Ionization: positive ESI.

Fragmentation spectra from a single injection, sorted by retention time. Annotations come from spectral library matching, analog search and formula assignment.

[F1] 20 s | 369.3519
4 to 15%: 57.0705 [C4H9+]	67.0167	67.0546 [C5H7+]	69.0702 [C5H9+]	71.0858 [C5H11+]	91.0539 [C7H7+]	93.0702 [C7H9+]	105.0705 [C8H9+]	107.0855 [C8H11+]	109.8733	111.1169 [C8H15+]	119.0860 [C9H11+]	121.1011 [C9H13+]	123.1167 [C9H15+]	133.1012 [C10H13+]	137.1319 [C10H17+]	149.1331 [C11H17+]	163.1484 [C12H19+]	189.1635 [C14H21+ (loss of C13H24)]	201.1647 [C15H21+ (loss of C12H24)]	203.1804 [C15H23+ (loss of C12H22)]	215.1790 [C16H23+ (loss of C11H22)]	250.9370	332.2570	357.3706 | 15 to 50%: 81.0701 [C6H9+]	83.0856 [C6H11+]	97.1013 [C7H13+]	109.1013 [C8H13+]	135.1168 [C10H15+]	175.1483 [C13H19+ (loss of C14H26)]	259.2423 [C19H31+ (loss of C8H14)] | over 50%: 95.0856 [C7H11+]	147.1170 [C11H15+]	161.1328 [C12H17+]	369.3511 [C27H45+ (precursor)]
Call: The ion is C27H45+. Class: Steroids and steroid derivatives. Estimated probability 1.00.

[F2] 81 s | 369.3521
4 to 15%: 55.0549 [C4H7+]	57.0704 [C4H9+]	67.0546 [C5H7+]	69.0702 [C5H9+]	71.0861 [C5H11+]	83.0857 [C6H11+]	90.9770	97.1015 [C7H13+]	107.0856 [C8H11+]	112.0603	121.1015 [C9H13+]	123.1169 [C9H15+]	133.1012 [C10H13+]	149.1325 [C11H17+]	151.1482 [C11H19+]	201.1629	232.9283	259.2417 [C19H31+ (loss of C8H14)]	313.2912	320.3860 | 15 to 50%: 81.0701 [C6H9+]	95.0856 [C7H11+]	175.1484 [C13H19+ (loss of C14H26)] | over 50%: 109.1013 [C8H13+]	135.1170 [C10H15+]	147.1167 [C11H15+]	161.1330 [C12H17+]	369.3513 [C27H45+ (precursor)]
Call: The ion is C27H45+. Class: Steroids and steroid derivatives. Estimated probability 1.00.

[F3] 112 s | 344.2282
15 to 50%: 177.1121 [C8H17O4+ (loss of C6H17NO4)]	327.2017 [C14H31O8+ (loss of NH3)] | over 50%: 89.0598 [C4H9O2+]	133.0861 [C6H13O3+]
Call: C14H30O8, seen as [M+NH4]+; assigned to heptaethylene glycol, OCCOCCOCCOCCOCCOCCOCCO. Class: Organooxygen compounds. Estimated probability 0.95.
Ranked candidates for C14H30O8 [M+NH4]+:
  heptaethylene glycol, OCCOCCOCCOCCOCCOCCOCCO (0.95)
  none of these (0.05)

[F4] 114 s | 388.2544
15 to 50%: 177.1125 [C8H17O4+]	371.2288 [C16H35O9+ (loss of NH3)] | over 50%: 89.0598 [C4H9O2+]	133.0860 [C6H13O3+]
Call: [M+NH4]+ of C16H34O9: Octaethylene glycol, OCCOCCOCCOCCOCCOCCOCCOCCO, or an isomer much like it. Class: Organooxygen compounds. Estimated probability 0.93.
Ranked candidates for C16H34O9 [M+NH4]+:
  Octaethylene glycol, OCCOCCOCCOCCOCCOCCOCCOCCO (0.45)
  none of these (0.55)

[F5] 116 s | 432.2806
4 to 15%: 415.2550 [C18H39O10+ (loss of NH3)] | 15 to 50%: 177.1125 [C8H17O4+] | over 50%: 89.0598 [C4H9O2+]	133.0861 [C6H13O3+]
Call: [M+NH4]+ of C18H38O10: Nonaethylene glycol, OCCOCCOCCOCCOCCOCCOCCOCCOCCO, or an isomer much like it. Class: Organooxygen compounds. Estimated probability 0.94.
Ranked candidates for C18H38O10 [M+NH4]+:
  Nonaethylene glycol, OCCOCCOCCOCCOCCOCCOCCOCCOCCO (0.44)
  none of these (0.56)

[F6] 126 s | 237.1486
4 to 15%: 58.9602	59.9089	84.9297	87.0443 [C4H7O2+ (loss of C10H14O)]	90.9766	105.9038	169.9332	173.0804 | 15 to 50%: 137.0965 [C9H13O+ (loss of C5H8O2)]	213.9228	237.1474 [C14H21O3+ (precursor)] | over 50%: 179.1068 [C11H15O2+ (loss of C3H6O)]
Call: The ion is C14H21O3+. Estimated probability 0.96.
Ranked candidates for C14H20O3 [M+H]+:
  4-(3-acetyl-4-methyl-5-propylfuran-2-yl)butan-2-one, CCCc1oc(CCC(C)=O)c(C(C)=O)c1C (0.07)
  4-[5-(4-oxopentan-2-yl)furan-2-yl]pentan-2-one, CC(=O)CC(C)c1ccc(C(C)CC(C)=O)o1 (0.05)
  none of these (0.88)

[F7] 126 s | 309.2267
4 to 15%: 175.1328 [C9H19O3+ (loss of C6H14O3)]	249.1100	286.9225 | 15 to 50%: 117.0912 [C6H13O2+ (loss of C9H20O4)] | over 50%: 59.0497 [C3H7O+]
Call: Ion C15H33O6+, likely [M+H]+ of C15H32O6; structure open. Class: Organooxygen compounds. Estimated probability 0.98.
Ranked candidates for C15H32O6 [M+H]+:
  PPG (5), CC(O)COC(C)COC(C)COC(C)COC(C)CO (0.28)
  CC(O)COCC(C)OC(C)COCC(C)OC(C)CO (0.08)
  CC(O)COC(C)COCC(C)OCC(C)OCC(C)O (0.04)
  OCCCOCCCOCCCOCCCOCCCO (0.03)
  none of these (0.57)

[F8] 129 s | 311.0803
up to 4%: 68.0498	110.0601 [C6H8NO+]	154.0613 [C6H8N3O2+ (loss of C6H7NO2S)]	173.0584	230.0800 | 4 to 15%: 92.0495 [C6H6N+]	155.0690	218.0233 [C6H8N3O4S+ (loss of C6H7N)] | 15 to 50%: 108.0444 [C6H6NO+]	245.1034 [C12H13N4O2+ (loss of H2O2S)] | over 50%: 156.0116 [C6H6NO2S+ (loss of C6H9N3O2)]	156.0770 [C6H10N3O2+ (loss of C6H5NO2S)]	311.0805 [C12H15N4O4S+ (precursor)]
Call: Level 2: Sulfadimethoxine | C12H14N4O4S | [M+H]+ | COc1cc(NS(=O)(=O)c2ccc(N)cc2)nc(OC)n1 Could also be Sulfadoxine (COc1ncnc(NS(=O)(=O)c2ccc(N)cc2)c1OC). Belongs to Benzenoids > Benzene and substituted derivatives.
